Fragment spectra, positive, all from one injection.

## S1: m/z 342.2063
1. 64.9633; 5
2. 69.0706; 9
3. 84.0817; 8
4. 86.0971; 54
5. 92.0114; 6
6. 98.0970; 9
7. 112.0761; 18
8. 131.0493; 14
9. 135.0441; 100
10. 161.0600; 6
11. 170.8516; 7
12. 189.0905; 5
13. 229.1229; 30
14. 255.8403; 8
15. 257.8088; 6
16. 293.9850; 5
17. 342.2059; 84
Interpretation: Composition C21H28NO3+; not identified further. Likely class: Benzodioxoles. Retention time: 2055 s.

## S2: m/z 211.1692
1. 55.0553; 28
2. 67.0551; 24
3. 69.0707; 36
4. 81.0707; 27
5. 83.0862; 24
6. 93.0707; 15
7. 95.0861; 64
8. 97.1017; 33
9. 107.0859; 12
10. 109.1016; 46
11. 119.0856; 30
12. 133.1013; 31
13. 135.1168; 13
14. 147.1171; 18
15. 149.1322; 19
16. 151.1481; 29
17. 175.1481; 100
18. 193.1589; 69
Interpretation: Composition C13H23O2+; not identified further. Retention time: 2068 s.

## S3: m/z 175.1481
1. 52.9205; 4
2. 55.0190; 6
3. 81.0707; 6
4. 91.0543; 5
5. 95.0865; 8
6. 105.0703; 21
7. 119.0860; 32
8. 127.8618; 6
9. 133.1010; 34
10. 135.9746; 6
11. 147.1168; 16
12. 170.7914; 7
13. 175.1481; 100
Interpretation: Composition C13H19+; not identified further. Retention time: 2068 s.
Chance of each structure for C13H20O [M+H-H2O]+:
  2,5,5-trimethyl-1,3,6,7-tetrahydronaphthalen-2-ol, CC1(O)CC=C2C(=CCCC2(C)C)C1 (12%)
  CC1=CC2=CC(O)CC(C)(C)C2CC1 (in silico) (3%)
  other (85%)

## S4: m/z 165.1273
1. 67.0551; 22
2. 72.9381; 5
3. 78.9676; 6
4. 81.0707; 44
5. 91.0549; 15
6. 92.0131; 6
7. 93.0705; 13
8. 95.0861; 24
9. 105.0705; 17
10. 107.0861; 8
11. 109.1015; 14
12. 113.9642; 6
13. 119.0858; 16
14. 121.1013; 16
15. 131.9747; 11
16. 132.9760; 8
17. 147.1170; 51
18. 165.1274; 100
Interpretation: Composition C11H17O+; not identified further. Likely class: Organooxygen compounds. Retention time: 2072 s.

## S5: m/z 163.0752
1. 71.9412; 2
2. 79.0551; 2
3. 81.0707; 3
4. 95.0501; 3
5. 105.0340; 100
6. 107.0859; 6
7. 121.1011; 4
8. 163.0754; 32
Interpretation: Composition C10H11O2+; not identified further. Retention time: 2073 s.
Chance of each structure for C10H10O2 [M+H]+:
  Allyl benzoate, C=CCOC(=O)c1ccccc1 (38%)
  Benzoylacetone, CC(=O)CC(=O)c1ccccc1 (10%)
  cyclopropyl benzoate, O=C(OC1CC1)c1ccccc1 (6%)
  other (46%)

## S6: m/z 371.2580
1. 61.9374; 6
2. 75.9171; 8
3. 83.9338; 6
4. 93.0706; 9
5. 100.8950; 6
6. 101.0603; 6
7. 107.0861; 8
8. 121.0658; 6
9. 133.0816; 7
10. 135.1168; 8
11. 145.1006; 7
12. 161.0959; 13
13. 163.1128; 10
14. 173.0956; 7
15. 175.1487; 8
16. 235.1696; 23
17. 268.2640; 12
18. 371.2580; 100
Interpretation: Composition C24H35O3+; not identified further. Retention time: 2103 s.

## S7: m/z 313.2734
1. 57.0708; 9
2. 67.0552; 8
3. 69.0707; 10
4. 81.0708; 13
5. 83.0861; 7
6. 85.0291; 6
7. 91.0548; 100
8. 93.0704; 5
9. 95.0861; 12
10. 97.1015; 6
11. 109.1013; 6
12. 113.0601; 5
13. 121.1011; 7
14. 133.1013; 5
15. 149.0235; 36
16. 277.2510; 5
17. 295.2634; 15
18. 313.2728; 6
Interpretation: Composition C19H37O3+; not identified further. Retention time: 2131 s.

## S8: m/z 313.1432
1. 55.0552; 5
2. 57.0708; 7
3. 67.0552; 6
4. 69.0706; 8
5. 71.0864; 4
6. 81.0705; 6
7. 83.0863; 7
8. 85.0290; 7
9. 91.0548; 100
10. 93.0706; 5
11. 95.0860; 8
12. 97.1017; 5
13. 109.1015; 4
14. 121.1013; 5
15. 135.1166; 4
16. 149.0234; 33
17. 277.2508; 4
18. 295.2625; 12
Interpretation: Ion C19H21O4+, likely [M+H]+ of C19H20O4; structure open. Likely class: Benzene and substituted derivatives. Retention time: 2132 s.
Chance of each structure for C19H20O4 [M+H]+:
  Benzyl butyl phthalate, CCCCOC(=O)c1ccccc1C(=O)OCc1ccccc1 (12%)
  other (88%)

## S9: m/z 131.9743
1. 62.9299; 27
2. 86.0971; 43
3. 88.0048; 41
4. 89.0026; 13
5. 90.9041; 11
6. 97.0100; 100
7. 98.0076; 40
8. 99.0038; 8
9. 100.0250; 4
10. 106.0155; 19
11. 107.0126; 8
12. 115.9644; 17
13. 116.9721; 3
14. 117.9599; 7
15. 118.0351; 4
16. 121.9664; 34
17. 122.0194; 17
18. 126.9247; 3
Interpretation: Not annotated. Retention time: 2134 s.

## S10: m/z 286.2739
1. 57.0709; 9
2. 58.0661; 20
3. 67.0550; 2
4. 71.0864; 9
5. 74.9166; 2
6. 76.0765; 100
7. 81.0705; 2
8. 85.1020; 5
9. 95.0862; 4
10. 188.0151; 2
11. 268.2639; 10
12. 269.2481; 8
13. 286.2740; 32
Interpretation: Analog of Lauric isopropanolamide (CCCCCCCCCCCC(=O)NCC(C)O); mass difference +28.0313, +C2H4. Formula C17H35NO2, [M+H]+. Suggests C2H4 more (chain two carbons longer, or two methyls). Retention time: 2149 s.

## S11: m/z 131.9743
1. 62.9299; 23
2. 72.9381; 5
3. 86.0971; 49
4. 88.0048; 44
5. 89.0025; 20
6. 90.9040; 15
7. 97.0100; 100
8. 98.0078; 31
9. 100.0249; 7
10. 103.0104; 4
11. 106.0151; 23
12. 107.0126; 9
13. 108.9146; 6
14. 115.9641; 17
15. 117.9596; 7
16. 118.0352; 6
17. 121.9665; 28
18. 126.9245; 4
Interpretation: Unknown. Retention time: 2157 s.

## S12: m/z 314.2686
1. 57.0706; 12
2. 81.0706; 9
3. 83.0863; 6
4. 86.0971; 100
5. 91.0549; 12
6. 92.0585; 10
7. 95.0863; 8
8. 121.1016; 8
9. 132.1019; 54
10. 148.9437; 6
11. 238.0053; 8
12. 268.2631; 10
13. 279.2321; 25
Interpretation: Composition C18H36NO3+; not identified further. Likely class: Carboxylic acids and derivatives. Retention time: 2160 s.

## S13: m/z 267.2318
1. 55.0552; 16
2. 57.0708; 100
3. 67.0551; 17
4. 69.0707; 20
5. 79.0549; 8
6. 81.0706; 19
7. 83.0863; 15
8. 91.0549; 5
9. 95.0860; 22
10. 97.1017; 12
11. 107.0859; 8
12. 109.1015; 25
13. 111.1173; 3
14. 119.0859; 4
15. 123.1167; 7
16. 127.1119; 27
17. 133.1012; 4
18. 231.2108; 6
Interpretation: Composition C17H31O2+; not identified further. Retention time: 2166 s.
Chance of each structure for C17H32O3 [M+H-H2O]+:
  10-oxoheptadecanoic acid, CCCCCCCC(=O)CCCCCCCCC(=O)O (in silico) (13%)
  13-oxoheptadecanoic acid, CCCCC(=O)CCCCCCCCCCCC(=O)O (4%)
  other (83%)

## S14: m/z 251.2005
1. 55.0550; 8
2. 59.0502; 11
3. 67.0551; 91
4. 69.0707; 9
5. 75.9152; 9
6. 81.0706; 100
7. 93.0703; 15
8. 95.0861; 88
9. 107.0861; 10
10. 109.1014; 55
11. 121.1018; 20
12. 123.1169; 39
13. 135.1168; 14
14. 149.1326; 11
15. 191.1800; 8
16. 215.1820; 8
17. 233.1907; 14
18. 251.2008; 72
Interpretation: Composition C16H27O2+; not identified further. Likely class: Fatty Acyls. Retention time: 2169 s.

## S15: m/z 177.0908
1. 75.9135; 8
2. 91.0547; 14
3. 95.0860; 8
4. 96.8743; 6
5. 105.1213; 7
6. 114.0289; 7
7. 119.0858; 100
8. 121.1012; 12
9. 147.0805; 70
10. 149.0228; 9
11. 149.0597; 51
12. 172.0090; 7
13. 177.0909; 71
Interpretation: Composition C11H13O2+; not identified further. Likely class: Benzodioxoles. Retention time: 2183 s.
Chance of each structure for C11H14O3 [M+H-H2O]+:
  1-(6-methyl-1,3-benzodioxol-5-yl)propan-2-ol, Cc1cc2c(cc1CC(C)O)OCO2 (18%)
  1-(7-methyl-1,3-benzodioxol-5-yl)propan-2-ol, Cc1cc(CC(C)O)cc2c1OCO2 (4%)
  (6-propyl-1,3-benzodioxol-5-yl)methanol, CCCc1cc2c(cc1CO)OCO2 (3%)
  other (75%)

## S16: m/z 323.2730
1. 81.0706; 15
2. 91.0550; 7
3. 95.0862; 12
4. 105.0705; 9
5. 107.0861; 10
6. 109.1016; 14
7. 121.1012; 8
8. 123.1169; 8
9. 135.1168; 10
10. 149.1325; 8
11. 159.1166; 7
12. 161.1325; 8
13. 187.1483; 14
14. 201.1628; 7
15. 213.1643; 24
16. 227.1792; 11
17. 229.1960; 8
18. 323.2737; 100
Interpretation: Composition C24H35+; not identified further. Retention time: 2184 s.

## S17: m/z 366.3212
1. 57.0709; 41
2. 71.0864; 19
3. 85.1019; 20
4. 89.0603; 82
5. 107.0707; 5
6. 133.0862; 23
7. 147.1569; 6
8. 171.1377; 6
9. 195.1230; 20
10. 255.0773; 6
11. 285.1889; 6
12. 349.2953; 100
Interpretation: Ion C19H44NO5+, likely [M+NH4]+ of C19H40O5; structure open. Likely class: Organooxygen compounds. Retention time: 2193 s.
Chance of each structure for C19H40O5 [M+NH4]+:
  2-[2-[2-(2-undecoxyethoxy)ethoxy]ethoxy]ethanol, CCCCCCCCCCCOCCOCCOCCOCCO (50%)
  2-[2-[2-[2-(9-methyldecoxy)ethoxy]ethoxy]ethoxy]ethanol, CC(C)CCCCCCCCOCCOCCOCCOCCO (4%)
  other (46%)

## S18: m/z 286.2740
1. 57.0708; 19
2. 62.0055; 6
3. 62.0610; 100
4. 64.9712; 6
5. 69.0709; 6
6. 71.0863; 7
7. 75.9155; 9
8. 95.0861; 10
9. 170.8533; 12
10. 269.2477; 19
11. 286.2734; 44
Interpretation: Fragments are those of a N-acylethanolamine. Mass fits NAE 15:0, C17H35NO2, as [M+H]+. The spectrum gives chain length, not branching or attachment site. Retention time: 2210 s.

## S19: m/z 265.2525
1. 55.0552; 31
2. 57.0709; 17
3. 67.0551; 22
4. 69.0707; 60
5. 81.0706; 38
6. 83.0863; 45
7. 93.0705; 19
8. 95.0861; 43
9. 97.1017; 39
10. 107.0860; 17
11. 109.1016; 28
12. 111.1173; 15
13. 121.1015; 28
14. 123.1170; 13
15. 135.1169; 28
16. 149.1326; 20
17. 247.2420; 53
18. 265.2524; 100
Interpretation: Composition C18H33O+; not identified further. Likely class: Fatty Acyls. Retention time: 2214 s.

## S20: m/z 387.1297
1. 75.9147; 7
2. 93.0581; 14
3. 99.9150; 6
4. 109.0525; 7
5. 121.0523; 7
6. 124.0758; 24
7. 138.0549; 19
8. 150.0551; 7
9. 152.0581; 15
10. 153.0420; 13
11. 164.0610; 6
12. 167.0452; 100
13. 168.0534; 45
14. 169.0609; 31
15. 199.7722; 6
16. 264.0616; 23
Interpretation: Ion C18H19N4O6+, likely [M+H]+ of C18H18N4O6; structure open. Retention time: 2237 s.
Chance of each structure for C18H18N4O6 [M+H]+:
  COc1cc([N+](=O)[O-])ccc1N=NC(C(C)=O)C(=O)Nc1ccccc1OC (49%)
  COc1ccc(N=NC(C(C)=O)C(=O)Nc2ccccc2OC)c([N+](=O)[O-])c1 (18%)
  other (33%)

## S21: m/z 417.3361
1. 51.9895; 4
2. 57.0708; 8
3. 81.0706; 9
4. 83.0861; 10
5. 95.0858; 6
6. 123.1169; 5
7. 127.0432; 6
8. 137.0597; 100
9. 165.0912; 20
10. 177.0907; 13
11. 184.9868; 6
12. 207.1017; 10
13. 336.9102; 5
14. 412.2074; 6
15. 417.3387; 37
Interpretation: Composition C27H45O3+; not identified further. Retention time: 2238 s.

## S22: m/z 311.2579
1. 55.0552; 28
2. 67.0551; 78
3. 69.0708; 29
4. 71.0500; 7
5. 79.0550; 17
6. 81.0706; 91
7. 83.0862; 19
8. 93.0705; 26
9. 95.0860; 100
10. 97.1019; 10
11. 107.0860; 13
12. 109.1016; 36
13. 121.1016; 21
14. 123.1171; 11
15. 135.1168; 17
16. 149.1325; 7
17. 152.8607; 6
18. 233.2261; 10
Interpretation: Composition C19H35O3+; not identified further. Likely class: Fatty Acyls. Retention time: 2242 s.

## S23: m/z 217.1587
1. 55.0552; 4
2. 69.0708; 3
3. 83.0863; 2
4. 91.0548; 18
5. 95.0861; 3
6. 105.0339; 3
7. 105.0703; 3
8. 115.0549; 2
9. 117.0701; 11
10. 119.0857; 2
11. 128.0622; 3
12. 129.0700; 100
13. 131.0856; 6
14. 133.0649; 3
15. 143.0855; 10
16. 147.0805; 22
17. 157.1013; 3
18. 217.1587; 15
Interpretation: Composition C15H21O+; not identified further. Likely class: Cinnamaldehydes. Retention time: 2287 s.

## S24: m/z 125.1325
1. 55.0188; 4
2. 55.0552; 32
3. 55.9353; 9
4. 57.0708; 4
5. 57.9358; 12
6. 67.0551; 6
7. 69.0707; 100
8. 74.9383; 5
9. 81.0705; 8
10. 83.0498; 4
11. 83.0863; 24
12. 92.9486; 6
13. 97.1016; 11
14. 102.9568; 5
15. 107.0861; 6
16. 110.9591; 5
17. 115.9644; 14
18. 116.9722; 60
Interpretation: Composition C9H17+; not identified further. Retention time: 2299 s.

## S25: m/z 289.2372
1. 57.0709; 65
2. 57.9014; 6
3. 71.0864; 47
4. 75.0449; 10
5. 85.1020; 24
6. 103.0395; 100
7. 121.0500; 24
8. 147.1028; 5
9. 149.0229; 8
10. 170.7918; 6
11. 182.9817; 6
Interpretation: Ion C16H33O4+, likely [M+H]+ of C16H32O4; structure open. Retention time: 2314 s.
Chance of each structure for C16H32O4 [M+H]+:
  dodecyl 2-(2-hydroxyethoxy)acetate, CCCCCCCCCCCCOC(=O)COCCO (13%)
  other (87%)

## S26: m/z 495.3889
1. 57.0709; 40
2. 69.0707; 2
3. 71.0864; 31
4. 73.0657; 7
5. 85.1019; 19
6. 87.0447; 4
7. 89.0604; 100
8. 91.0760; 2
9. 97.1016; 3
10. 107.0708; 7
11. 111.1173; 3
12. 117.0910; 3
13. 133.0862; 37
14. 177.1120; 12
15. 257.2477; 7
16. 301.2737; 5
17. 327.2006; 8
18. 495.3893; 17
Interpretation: Ion C26H55O8+, likely [M+H]+ of C26H54O8; structure open. Likely class: Organooxygen compounds. Retention time: 2335 s.
Chance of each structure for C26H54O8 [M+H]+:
  Dodecylheptaglycol, CCCCCCCCCCCCOCCOCCOCCOCCOCCOCCOCCO (50%)
  other (50%)

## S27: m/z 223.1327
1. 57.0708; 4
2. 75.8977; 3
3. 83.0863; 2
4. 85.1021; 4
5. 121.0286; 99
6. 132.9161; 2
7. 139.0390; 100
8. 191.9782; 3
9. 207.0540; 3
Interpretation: Ion C13H19O3+, likely [M+H]+ of C13H18O3; structure open. Retention time: 2343 s.
Chance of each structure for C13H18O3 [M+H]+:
  Hexyl salicylate, CCCCCCOC(=O)c1ccccc1O (43%)
  Hexylparaben, CCCCCCOC(=O)c1ccc(O)cc1 (28%)
  CCCCCCOC(=O)C=Cc1ccco1 (in silico) (3%)
  other (26%)

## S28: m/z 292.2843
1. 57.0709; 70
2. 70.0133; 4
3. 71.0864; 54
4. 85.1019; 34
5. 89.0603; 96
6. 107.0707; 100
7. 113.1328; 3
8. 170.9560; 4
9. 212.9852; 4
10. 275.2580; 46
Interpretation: Ion C16H38NO3+, likely [M+NH4]+ of C16H34O3; structure open. Likely class: Organooxygen compounds. Retention time: 2374 s.
Chance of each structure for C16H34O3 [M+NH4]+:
  2-(2-dodecoxyethoxy)ethanol, CCCCCCCCCCCCOCCOCCO (34%)
  other (66%)

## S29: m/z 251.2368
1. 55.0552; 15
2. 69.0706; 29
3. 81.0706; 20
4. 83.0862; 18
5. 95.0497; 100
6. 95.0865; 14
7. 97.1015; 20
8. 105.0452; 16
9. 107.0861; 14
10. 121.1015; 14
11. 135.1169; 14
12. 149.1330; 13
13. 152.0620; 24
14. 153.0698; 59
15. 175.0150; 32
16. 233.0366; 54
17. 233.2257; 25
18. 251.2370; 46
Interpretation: Composition C17H31O+; not identified further. Retention time: 2411 s.

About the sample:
Acquired on: Q Exactive
Study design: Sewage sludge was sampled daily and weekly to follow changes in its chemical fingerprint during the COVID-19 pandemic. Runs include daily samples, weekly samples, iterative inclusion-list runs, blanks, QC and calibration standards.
Method: iterative inclusion list acquisition
Material: sewage sludge
Project: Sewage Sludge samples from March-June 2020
